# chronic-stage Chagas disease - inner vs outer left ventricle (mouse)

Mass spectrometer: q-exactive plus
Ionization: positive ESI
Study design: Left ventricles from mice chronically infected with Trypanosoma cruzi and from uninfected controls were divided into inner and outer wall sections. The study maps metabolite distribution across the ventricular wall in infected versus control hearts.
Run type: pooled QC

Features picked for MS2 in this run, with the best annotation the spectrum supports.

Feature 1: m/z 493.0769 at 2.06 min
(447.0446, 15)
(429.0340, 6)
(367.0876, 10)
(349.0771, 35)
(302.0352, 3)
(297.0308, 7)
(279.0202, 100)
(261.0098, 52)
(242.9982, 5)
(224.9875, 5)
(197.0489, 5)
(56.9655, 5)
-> Not annotated.

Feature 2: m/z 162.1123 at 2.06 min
(162.1122, 100) <C7H16NO3+ (precursor)>
(103.0392, 39) <C4H7O3+>
(102.0916, 12) <C5H12NO+>
(85.0288, 13) <C4H5O2+>
(70.0008, 2)
(60.0814, 27) <C3H10N+>
-> Composition C7H16NO3+; not identified further.

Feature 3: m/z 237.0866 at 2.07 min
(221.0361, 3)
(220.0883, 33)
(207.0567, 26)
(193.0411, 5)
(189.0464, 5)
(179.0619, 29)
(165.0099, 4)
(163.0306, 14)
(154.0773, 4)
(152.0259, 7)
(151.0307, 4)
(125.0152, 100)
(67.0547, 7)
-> Unknown.

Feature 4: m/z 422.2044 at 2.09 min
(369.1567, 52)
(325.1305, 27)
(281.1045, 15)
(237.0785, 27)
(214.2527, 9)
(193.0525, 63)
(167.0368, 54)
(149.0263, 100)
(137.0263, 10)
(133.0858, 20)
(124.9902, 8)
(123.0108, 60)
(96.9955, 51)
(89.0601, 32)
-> Unassigned.

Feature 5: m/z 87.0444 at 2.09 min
(87.0444, 100) <C4H7O2+ (precursor)>
(69.0341, 8) <C4H5O+>
(59.0498, 11) <C3H7O+>
-> Composition C4H7O2+; not identified further.
Structure candidates for C4H6O2 [M+H]+, most likely first: 1,4-Butynediol, OCC#CCO: 0.14 | CC(O)=CC=O: 0.06 | 3,3-dimethyloxiran-2-one, CC1(C)OC1=O: 0.05 | not listed: 0.75

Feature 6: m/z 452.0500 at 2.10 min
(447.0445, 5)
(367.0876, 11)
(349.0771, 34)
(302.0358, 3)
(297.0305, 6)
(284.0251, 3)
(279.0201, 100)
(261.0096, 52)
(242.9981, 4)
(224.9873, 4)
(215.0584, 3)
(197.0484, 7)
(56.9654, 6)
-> Unknown.

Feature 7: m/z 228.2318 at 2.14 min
(228.2317, 100) <C14H30NO+ (precursor)>
(85.1016, 2) <C6H13+>
(74.0605, 1)
(71.0860, 5) <C5H11+>
(60.0450, 31) <C2H6NO+>
(57.0705, 11) <C4H9+>
-> Likely formula C14H29NO ([M+H]+, ion C14H30NO+).
Structure candidates for C14H29NO [M+H]+, most likely first: N-dodecylacetamide, CCCCCCCCCCCCNC(C)=O: 0.32 | not listed: 0.68

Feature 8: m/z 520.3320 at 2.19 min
(503.3054, 12) <C22H47O12+>
(221.1378, 4) <C10H21O5+ (piece *CCOCCOCCOCCOCCO)>
(177.1118, 22)
(133.0858, 63)
(131.0702, 3) <C6H11O3+>
(89.0600, 100) <C4H9O2+ (piece *CCOCCO)>
(87.0444, 10) <C4H7O2+>
-> [M+NH4]+ of undecaethylene glycol (C22H46O12); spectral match. OCCOCCOCCOCCOCCOCCOCCOCCOCCOCCOCCO. Class: Organic oxygen compounds > Organooxygen compounds.

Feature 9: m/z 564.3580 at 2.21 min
(547.3319, 9) <C24H51O13+>
(221.1379, 4) <C10H21O5+ (piece *CCOCCOCCOCCOCCO)>
(177.1118, 21)
(133.0858, 60)
(131.0702, 4) <C6H11O3+>
(89.0600, 100) <C4H9O2+ (piece *CCOCCO)>
(87.0444, 12) <C4H7O2+>
-> Neutral formula C24H50O13 ([M+NH4]+); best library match dodecaethylene glycol, SMILES OCCOCCOCCOCCOCCOCCOCCOCCOCCOCCOCCOCCO. (Organic oxygen compounds > Organooxygen compounds)

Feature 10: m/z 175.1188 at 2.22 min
(175.1188, 43) <C6H15N4O2+ (precursor)>
(158.0921, 10) <C6H12N3O2+>
(130.0974, 14) <C5H12N3O+>
(116.0706, 34) <C5H10NO2+ (piece *CCCC(N)C(=O)O)>
(112.0870, 5) <C5H10N3+>
(87.0444, 8)
(72.0812, 4) <C4H10N+>
(70.0656, 100) <C4H8N+>
(60.0562, 42)
-> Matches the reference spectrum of Arginine. Formula C6H14N4O2, ion [M+H]+, structure O=C(O)C(N)CCCNC(=N)N. Compound class: Organic acids and derivatives / Carboxylic acids and derivatives.

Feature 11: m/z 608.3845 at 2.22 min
(591.3574, 6)
(221.1378, 4) <C10H21O5+>
(177.1118, 21)
(133.0858, 64)
(131.0702, 4)
(89.0600, 100) <C4H9O2+>
(87.0444, 14) <C4H7O2+>
-> Level 3: C26H54O14 | [M+NH4]+ | HO-PEG13-OH or isomer | OCCOCCOCCOCCOCCOCCOCCOCCOCCOCCOCCOCCOCCO

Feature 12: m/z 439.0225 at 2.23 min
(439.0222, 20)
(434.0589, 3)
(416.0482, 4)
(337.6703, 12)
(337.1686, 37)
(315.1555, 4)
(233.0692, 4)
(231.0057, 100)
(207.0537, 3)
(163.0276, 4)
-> No annotation.
